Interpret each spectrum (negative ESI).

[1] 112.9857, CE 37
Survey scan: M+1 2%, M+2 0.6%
68.9959 (999, CF3- loss of CO2), 71.8960 (374), 84.9910 (196, CF3O- loss of CO), 96.0673 (191), 105.0475 (140)
What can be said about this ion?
Likely formula C2HF3O2 ([M-H]-, ion C2F3O2-). tR 2107 s.
Ranked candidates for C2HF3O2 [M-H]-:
- 41% Trifluoroacetic acid, O=C(O)C(F)(F)F
- 19% 2,2-difluoro-2-hydroxyacetyl fluoride, O=C(F)C(O)(F)F
- 40% not listed

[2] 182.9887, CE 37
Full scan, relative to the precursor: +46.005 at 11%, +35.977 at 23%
56.9906 (157), 68.9958 (999, CF3-), 85.0045 (193), 112.9859 (858, C2F3O2- loss of CHF3)
Best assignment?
Ion formula C3HF6O2-; adduct and structure open. tR 2126 s.

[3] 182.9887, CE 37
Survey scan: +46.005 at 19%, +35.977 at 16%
68.9958 (900, CF3-), 74.0540 (70), 85.0045 (84), 112.9856 (999, C2F3O2- loss of CHF3), 132.0424 (77)
Annotation?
Ion formula C3HF6O2-; adduct and structure open. tR 2073 s.

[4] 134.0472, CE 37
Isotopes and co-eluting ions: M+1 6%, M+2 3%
54.9622 (35), 57.0603 (35), 88.1094 (38), 107.0365 (284, C4H3N4- loss of HCN), 134.0474 (999, C5H4N5- (precursor))
What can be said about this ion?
Likely formula C5H5N5 ([M-H]-, ion C5H4N5-). tR 2069 s.
Ranked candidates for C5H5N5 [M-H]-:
- 48% Adenine, Nc1nc[nH]c2ncnc1-2
- 4% 1H-Pyrazolo[3,4-d]pyrimidin-4-amine, Nc1ncnc2[nH]ncc12
- 48% not listed

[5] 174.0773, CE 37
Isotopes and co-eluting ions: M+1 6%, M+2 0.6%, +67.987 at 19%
75.0089 (61, C2H3O3- loss of C5H9NO), 102.0561 (999, C4H8NO2- loss of C3H4O2)
Identity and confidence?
Likely formula C7H13NO4 ([M-H]-, ion C7H12NO4-). tR 2312 s.

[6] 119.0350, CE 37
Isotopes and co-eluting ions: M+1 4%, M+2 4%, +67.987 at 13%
72.9931 (979, C2HO3- loss of C2H6O), 74.0811 (641), 75.0085 (686, C2H3O3- loss of C2H4O), 119.0353 (999, C4H7O4- (precursor))
What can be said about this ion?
Ion formula C4H7O4-; adduct and structure open. tR 2109 s.

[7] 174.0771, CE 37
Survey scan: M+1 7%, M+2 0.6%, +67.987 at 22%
75.0088 (68, C2H3O3- loss of C5H9NO), 102.0561 (999, C4H8NO2- loss of C3H4O2)
Best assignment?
Likely formula C7H13NO4 ([M-H]-, ion C7H12NO4-). tR 2187 s.

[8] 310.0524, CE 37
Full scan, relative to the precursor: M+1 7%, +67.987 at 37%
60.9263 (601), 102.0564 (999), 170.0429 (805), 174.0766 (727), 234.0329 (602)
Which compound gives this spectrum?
No confident match or formula. tR 2279 s.

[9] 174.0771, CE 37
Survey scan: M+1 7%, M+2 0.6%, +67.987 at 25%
75.0087 (52, C2H3O3- loss of C5H9NO), 102.0560 (999, C4H8NO2- loss of C3H4O2), 116.0716 (36)
Identity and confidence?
Likely formula C7H13NO4 ([M-H]-, ion C7H12NO4-). tR 2091 s.

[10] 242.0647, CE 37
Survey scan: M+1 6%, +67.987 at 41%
101.9412 (110), 102.0561 (999, C4H8NO2-), 124.9766 (121), 170.0437 (175, C5H9NNaO4- loss of C3H4O2), 174.0768 (140, C7H12NO4- loss of CHNaO2), 209.7859 (118), 213.9114 (120)
What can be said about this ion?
Likely formula C7H13NO4 ([M-H+HCOONa]-, ion C8H13NNaO6-). Another ion of the same compound would help confirm this. tR 2194 s.

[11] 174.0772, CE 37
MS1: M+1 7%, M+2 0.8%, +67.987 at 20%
75.0086 (66, C2H3O3- loss of C5H9NO), 102.0561 (999, C4H8NO2- loss of C3H4O2), 116.0717 (42, C5H10NO2- loss of C2H2O2)
What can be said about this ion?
Ion formula C7H12NO4-; adduct and structure open. tR 2238 s.

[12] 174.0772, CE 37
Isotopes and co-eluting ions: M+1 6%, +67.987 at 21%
75.0087 (60, C2H3O3- loss of C5H9NO), 102.0560 (999, C4H8NO2- loss of C3H4O2)
Annotation?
Likely formula C7H13NO4 ([M-H]-, ion C7H12NO4-). tR 2262 s.

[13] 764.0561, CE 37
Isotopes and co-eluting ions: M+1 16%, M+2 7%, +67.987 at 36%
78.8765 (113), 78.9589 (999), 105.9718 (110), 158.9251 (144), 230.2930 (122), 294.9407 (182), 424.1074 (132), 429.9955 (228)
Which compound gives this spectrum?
No confident match or formula. tR 2113 s.

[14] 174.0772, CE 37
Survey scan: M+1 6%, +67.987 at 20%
75.0088 (74, C2H3O3- loss of C5H9NO), 102.0561 (999, C4H8NO2- loss of C3H4O2)
Best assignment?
Likely formula C7H13NO4 ([M-H]-, ion C7H12NO4-). tR 2163 s.

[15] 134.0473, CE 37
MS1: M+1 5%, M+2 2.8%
75.0387 (39), 81.9861 (36), 107.0363 (372, C4H3N4- loss of HCN), 134.0473 (999, C5H4N5- (precursor))
What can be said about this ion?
Likely formula C5H5N5 ([M-H]-, ion C5H4N5-). tR 2094 s.
Ranked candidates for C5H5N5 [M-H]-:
- 48% Adenine, Nc1nc[nH]c2ncnc1-2
- 3% 1H-Pyrazolo[3,4-d]pyrimidin-4-amine, Nc1ncnc2[nH]ncc12
- 49% not listed

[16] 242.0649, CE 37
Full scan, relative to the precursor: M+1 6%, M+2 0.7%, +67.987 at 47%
81.0458 (73), 91.0946 (79), 102.0561 (999, C4H8NO2-), 107.9718 (84), 170.0431 (140, C5H9NNaO4- loss of C3H4O2), 174.0776 (158, C7H12NO4- loss of CHNaO2)
Which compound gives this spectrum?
Likely formula C7H13NO4 ([M-H+HCOONa]-, ion C8H13NNaO6-). Another ion of the same compound would help confirm this. tR 2095 s.

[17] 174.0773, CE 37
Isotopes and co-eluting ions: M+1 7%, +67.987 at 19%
75.0088 (65, C2H3O3- loss of C5H9NO), 102.0561 (999, C4H8NO2- loss of C3H4O2)
What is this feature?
Likely formula C7H13NO4 ([M-H]-, ion C7H12NO4-). Likely class: Carboxylic acids and derivatives. tR 2139 s.

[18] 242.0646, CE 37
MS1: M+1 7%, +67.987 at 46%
102.0560 (999, C4H8NO2-), 170.0432 (215, C5H9NNaO4- loss of C3H4O2), 174.0773 (619, C7H12NO4- loss of CHNaO2), 184.0581 (143)
Identity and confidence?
Likely formula C7H13NO4 ([M-H+HCOONa]-, ion C8H13NNaO6-). Another ion of the same compound would help confirm this. tR 2243 s.

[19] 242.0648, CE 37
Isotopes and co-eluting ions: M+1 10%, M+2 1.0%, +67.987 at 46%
102.0561 (999, C4H8NO2-), 105.0636 (153), 170.0440 (544, C5H9NNaO4- loss of C3H4O2), 174.0771 (301, C7H12NO4- loss of CHNaO2), 239.2109 (155)
What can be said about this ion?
Likely formula C7H13NO4 ([M-H+HCOONa]-, ion C8H13NNaO6-). Another ion of the same compound would help confirm this. tR 2120 s.

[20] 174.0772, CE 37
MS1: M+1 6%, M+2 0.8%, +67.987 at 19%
75.0087 (59, C2H3O3- loss of C5H9NO), 102.0561 (999, C4H8NO2- loss of C3H4O2)
Which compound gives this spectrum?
Likely formula C7H13NO4 ([M-H]-, ion C7H12NO4-). tR 2287 s.

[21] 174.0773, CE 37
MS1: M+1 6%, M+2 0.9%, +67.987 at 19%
75.0089 (59, C2H3O3- loss of C5H9NO), 102.0561 (999, C4H8NO2- loss of C3H4O2)
What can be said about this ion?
Likely formula C7H13NO4 ([M-H]-, ion C7H12NO4-). Likely class: Carboxylic acids and derivatives. tR 2115 s.

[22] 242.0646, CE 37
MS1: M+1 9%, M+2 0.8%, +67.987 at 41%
64.9011 (128), 102.0561 (999, C4H8NO2-), 116.8599 (98), 170.0443 (390, C5H9NNaO4- loss of C3H4O2), 174.0776 (497, C7H12NO4- loss of CHNaO2), 211.8465 (95)
Annotation?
Likely formula C7H13NO4 ([M-H+HCOONa]-, ion C8H13NNaO6-). Another ion of the same compound would help confirm this. tR 2169 s.

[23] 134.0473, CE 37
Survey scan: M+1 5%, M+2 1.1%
58.9053 (53), 78.9843 (48), 93.9498 (51), 107.0366 (378, C4H3N4- loss of HCN), 134.0475 (999, C5H4N5- (precursor))
Identity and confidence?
Likely formula C5H5N5 ([M-H]-, ion C5H4N5-). tR 2220 s.
Ranked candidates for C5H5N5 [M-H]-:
- 48% Adenine, Nc1nc[nH]c2ncnc1-2
- 3% 1H-Pyrazolo[3,4-d]pyrimidin-4-amine, Nc1ncnc2[nH]ncc12
- 49% not listed

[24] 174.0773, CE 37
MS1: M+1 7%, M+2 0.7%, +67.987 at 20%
75.0087 (57, C2H3O3- loss of C5H9NO), 102.0561 (999, C4H8NO2- loss of C3H4O2)
What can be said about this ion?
Likely formula C7H13NO4 ([M-H]-, ion C7H12NO4-). Likely class: Carboxylic acids and derivatives. tR 2213 s.

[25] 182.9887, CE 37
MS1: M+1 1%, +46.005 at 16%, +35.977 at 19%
68.9958 (804, CF3-), 85.0043 (132), 91.9410 (107), 112.9856 (999, C2F3O2- loss of CHF3), 140.8909 (121), 143.8261 (117)
Annotation?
Ion formula C3HF6O2-; adduct and structure open. tR 2099 s.

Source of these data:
Species: Mus musculus
Instrument: Thermo Q Exactive Plus Orbitrap
Treatment: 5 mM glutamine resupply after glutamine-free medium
Material: primary hepatocytes
Time: 60 min after glutamine
Genotype: wild type
This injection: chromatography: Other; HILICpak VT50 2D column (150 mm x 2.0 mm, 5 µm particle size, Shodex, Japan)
Project: GLS2KO vs WT mouse hepatocytes
Accession: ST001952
